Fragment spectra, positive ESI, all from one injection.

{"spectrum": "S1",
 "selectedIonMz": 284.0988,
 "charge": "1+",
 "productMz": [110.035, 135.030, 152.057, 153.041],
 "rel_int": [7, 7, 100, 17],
 "ion": ["C4H4N3O+", "C5H3N4O+", "C5H6N5O+", "C5H5N4O2+"]}
Call: C10H14N5O5+; most likely C10H13N5O5 as [M+H]+. No structure assigned. RT = 7.2 min Collision energy 57.
Candidates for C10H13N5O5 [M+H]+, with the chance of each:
- Guanosine, Nc1nc2c(ncn2C2OC(CO)C(O)C2O)c(=O)[nH]1 0.43
- not listed 0.57

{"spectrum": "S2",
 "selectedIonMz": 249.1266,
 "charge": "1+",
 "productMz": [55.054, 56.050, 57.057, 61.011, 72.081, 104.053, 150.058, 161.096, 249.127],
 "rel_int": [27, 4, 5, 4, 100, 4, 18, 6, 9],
 "ion": ["C4H7+", "C3H6N+", "", "", "C4H10N+ valine immonium", "C4H10NS+", "C5H12NO2S+", "", "precursor"]}
Call: [M+H]+ of C10H20N2O3S; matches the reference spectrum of CSCCC(NC(=O)C(N)C(C)C)C(=O)O. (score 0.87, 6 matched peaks). RT = 7.2 min Collision energy 57.

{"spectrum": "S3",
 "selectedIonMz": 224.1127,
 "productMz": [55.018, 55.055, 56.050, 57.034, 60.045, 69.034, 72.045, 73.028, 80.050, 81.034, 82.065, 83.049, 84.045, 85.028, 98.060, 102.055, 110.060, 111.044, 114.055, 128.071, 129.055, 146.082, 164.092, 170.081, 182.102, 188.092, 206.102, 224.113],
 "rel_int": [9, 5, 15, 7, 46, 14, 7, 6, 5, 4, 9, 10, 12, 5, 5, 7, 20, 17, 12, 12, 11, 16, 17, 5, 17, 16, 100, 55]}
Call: No annotation. RT = 7.2 min Collision energy 57.

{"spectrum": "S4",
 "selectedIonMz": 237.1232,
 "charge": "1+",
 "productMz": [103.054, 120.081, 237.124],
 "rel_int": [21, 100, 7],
 "ion": ["C8H7+", "C8H10N+", "precursor"]}
Call: C12H17N2O3+; most likely C12H16N2O3 as [M+H]+. No structure assigned. RT = 7.2 min Collision energy 57.

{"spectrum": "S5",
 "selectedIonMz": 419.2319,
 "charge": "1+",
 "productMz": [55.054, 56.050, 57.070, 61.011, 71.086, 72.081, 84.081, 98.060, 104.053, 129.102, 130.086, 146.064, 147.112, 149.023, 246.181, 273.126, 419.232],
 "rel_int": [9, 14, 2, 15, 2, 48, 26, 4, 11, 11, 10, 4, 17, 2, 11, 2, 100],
 "ion": ["C4H7+", "C3H6N+", "C4H9+", "C2H5S+", "C5H11+", "C4H10N+", "C5H10N+", "C5H8NO+", "C4H10NS+", "C6H13N2O+", "C6H12NO2+", "C6H12NOS+", "C6H15N2O2+", "C8H5O3+", "C11H24N3O3+", "", "precursor"]}
Call: C18H35N4O5S+; most likely C18H34N4O5S as [M+H]+. No structure assigned. Class: Polypeptides. RT = 7.3 min Collision energy 57.
Candidates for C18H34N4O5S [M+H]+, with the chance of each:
- CSCCC(NC(C)=O)C(=O)NC(C(=O)NC(CCCCN)C(=O)O)C(C)C (in silico) 0.22
- not listed 0.78

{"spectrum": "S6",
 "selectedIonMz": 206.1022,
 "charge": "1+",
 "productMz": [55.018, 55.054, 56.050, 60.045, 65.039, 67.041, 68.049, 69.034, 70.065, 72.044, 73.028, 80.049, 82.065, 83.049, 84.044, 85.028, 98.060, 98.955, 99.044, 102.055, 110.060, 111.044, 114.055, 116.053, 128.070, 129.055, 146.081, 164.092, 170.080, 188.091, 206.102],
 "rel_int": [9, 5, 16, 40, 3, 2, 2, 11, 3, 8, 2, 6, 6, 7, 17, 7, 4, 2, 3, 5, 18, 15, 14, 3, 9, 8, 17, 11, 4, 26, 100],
 "ion": ["C3H3O+", "C4H7+", "C3H6N+", "C2H6NO+", "C5H5+", "", "C4H6N+", "C4H5O+", "C4H8N+", "C3H6NO+", "C3H5O2+", "C5H6N+", "C5H8N+", "C5H7O+", "C4H6NO+", "C4H5O2+", "C5H8NO+", "", "C5H7O2+", "C4H8NO2+", "C6H8NO+", "C6H7O2+", "C5H8NO2+", "", "C6H10NO2+", "C6H9O3+", "C6H12NO3+", "C6H14NO4+", "", "C8H14NO4+", "precursor"]}
Call: Composition C8H16NO5+; not identified further. Possibly an in-source product of S3. RT = 7.3 min Collision energy 57.

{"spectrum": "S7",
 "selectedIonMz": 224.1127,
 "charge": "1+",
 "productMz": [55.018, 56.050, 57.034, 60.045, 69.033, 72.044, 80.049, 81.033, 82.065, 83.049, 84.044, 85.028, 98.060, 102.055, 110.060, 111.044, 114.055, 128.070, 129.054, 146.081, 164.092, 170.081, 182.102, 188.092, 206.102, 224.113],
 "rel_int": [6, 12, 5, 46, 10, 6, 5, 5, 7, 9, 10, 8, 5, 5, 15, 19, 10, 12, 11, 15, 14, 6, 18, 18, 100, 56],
 "ion": ["C3H3O+", "C3H6N+", "C3H5O+", "C2H6NO+", "C4H5O+", "C3H6NO+", "C5H6N+", "C5H5O+", "C5H8N+", "C5H7O+", "C4H6NO+", "C4H5O2+", "C5H8NO+", "C4H8NO2+", "C6H8NO+", "C6H7O2+", "C5H8NO2+", "C6H10NO2+", "C6H9O3+", "C6H12NO3+", "C6H14NO4+", "C8H12NO3+", "C6H16NO5+", "C8H14NO4+", "C8H16NO5+", "precursor"]}
Call: C8H18NO6+; most likely C8H17NO6 as [M+H]+. No structure assigned. RT = 7.3 min Collision energy 57.
Candidates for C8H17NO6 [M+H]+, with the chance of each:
- N-(1,3,4,5,6-pentahydroxyhexan-2-yl)acetamide, CC(=O)NC(CO)C(O)C(O)C(O)CO 0.45
- N-[(2S,3R,4R,5R)-2,3,4,5,6-pentahydroxyhexyl]acetamide, CC(=O)NCC(O)C(O)C(O)C(O)CO 0.10
- CC(=O)NC(CO)C(O)C(CO)OCO 0.04
- not listed 0.41

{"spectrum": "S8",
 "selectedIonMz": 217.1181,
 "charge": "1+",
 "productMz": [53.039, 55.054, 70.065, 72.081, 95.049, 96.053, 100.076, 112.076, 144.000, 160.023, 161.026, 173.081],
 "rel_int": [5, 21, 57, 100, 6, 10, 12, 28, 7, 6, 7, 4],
 "ion": ["C4H5+", "C4H7+", "C4H8N+", "C4H10N+", "C6H7O+", "", "C5H10NO+", "C6H10NO+", "", "", "", "C8H13O4+"]}
Call: C9H17N2O4+; most likely C9H16N2O4 as [M+H]+. No structure assigned. RT = 7.3 min Collision energy 57.
Candidates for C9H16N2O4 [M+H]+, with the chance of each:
- 2,5-Bis(acetylamino)pentanoic acid, CC(=O)NCCCC(NC(C)=O)C(=O)O 0.30
- 2-[(2-acetamidoacetyl)amino]-3-methylbutanoic acid, CC(=O)NCC(=O)NC(C(=O)O)C(C)C 0.05
- not listed 0.65

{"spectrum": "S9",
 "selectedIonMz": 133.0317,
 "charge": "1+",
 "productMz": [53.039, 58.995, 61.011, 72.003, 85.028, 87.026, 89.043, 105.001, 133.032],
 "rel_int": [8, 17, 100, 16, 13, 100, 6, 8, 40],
 "ion": ["C4H5+", "C2H3S+", "C2H5S+", "", "C4H5O2+", "C4H7S+", "C4H9S+", "C3H5O2S+", "precursor"]}
Call: Composition C5H9O2S+; not identified further. RT = 7.3 min Collision energy 57.

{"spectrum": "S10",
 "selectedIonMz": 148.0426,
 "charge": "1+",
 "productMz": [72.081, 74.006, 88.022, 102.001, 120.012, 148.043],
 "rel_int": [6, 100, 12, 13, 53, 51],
 "ion": ["C4H10N+", "C2H4NS+", "C3H6NS+", "C3H4NOS+", "C3H6NO2S+", "precursor"]}
Call: Composition C5H10NO2S+; not identified further. RT = 7.4 min Collision energy 57.

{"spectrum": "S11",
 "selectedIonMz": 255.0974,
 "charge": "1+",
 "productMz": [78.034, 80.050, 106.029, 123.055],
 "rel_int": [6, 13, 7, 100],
 "ion": ["C5H4N+", "C5H6N+", "C6H4NO+", "C6H7N2O+"]}
Call: Putatively Nicotinamide riboside (C11H15N2O5, [M]+): C(N)(=O)c1ccc[n+](C2OC(CO)C(O)C2O)c1. RT = 7.4 min Collision energy 57.

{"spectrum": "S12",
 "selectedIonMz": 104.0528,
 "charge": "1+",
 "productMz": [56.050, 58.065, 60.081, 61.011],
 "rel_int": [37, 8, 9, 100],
 "ion": ["C3H6N+", "C3H8N+", "C3H10N+", "C2H5S+"]}
Call: Composition C4H10NS+; not identified further. May be an in-source fragment. RT = 7.4 min Collision energy 57.

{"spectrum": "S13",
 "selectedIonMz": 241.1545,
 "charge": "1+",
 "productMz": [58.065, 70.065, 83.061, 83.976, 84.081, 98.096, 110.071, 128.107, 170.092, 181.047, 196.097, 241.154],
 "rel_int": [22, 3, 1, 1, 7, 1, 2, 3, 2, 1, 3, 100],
 "ion": ["C3H8N+", "C4H8N+", "C4H7N2+", "", "C5H10N+", "C6H12N+", "", "C7H14NO+", "", "", "C10H14NO3+", "precursor"]}
Call: Composition C12H21N2O3+; not identified further. RT = 7.4 min Collision energy 57.
Candidates, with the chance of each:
- N,N-dimethyl-prolyl-proline, C[N+]1(C)CCCC1C(=O)N1CCCC1C(=O)O as [M]+ 0.30
- CN(C)CCC=CC(=O)N1CCCC1C(=O)O as [M+H]+ (in silico) 0.03
- not listed 0.67

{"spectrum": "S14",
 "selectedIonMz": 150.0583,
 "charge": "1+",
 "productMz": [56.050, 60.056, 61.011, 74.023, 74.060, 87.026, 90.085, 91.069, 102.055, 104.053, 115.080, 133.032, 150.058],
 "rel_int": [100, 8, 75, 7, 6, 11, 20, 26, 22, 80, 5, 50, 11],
 "ion": ["C3H6N+", "", "C2H5S+", "C2H4NO2+", "C3H8NO+", "C4H7S+", "", "", "C4H8NO2+", "C4H10NS+", "", "C5H9O2S+", "precursor"]}
Call: Neutral formula C5H11NO2S ([M+H]+); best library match Methionine, SMILES CSCCC(N)C(=O)O. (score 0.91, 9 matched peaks). RT = 7.4 min Collision energy 57.

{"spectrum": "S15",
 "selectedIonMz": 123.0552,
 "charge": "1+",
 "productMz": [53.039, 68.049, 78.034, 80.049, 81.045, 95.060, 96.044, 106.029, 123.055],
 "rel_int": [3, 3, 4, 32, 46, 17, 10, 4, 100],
 "ion": ["C4H5+", "C4H6N+", "C5H4N+", "C5H6N+", "C4H5N2+", "C5H7N2+", "C5H6NO+", "C6H4NO+", "precursor"]}
Call: Composition C6H7N2O+; not identified further. Possibly an in-source product of S11. RT = 7.4 min Collision energy 57.

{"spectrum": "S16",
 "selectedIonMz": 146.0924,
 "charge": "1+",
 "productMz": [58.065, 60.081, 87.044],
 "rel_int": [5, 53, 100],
 "ion": ["C3H8N+", "C3H10N+", "C4H7O2+"]}
Call: Composition C5H12N3O2+; not identified further. RT = 7.4 min Collision energy 57.
Candidates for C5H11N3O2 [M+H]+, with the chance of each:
- 4-guanidinobutanoic acid, NC(N)=NCCCC(=O)O 0.26
- not listed 0.74

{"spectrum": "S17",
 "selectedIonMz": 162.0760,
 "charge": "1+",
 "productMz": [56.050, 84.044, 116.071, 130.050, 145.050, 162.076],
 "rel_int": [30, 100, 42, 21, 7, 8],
 "ion": ["C3H6N+", "C4H6NO+", "C5H10NO2+", "C5H8NO3+", "C6H9O4+", "precursor"]}
Call: Level 2: Glutamic acid gamma methyl ester | C6H11NO4 | [M+H]+ | COC(=O)CCC(N)C(=O)O. RT = 7.6 min Collision energy 57.

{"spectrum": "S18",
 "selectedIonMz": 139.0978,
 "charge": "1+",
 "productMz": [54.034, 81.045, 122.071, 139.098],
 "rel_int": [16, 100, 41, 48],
 "ion": ["C3H4N+", "C4H5N2+", "C6H8N3+", "precursor"]}
Call: Composition C6H11N4+; not identified further. RT = 7.8 min Collision energy 57.

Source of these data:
Organism: Homo sapiens; Rickettsia parkeri
MS platform: Thermo Q Exactive HF hybrid Orbitrap
Sample metadata: time: 4 days; strain: A549; material: A549 cells; treatment: Rickettsia parkeri infection; genotype: Rickettsia parkeri & human
Project: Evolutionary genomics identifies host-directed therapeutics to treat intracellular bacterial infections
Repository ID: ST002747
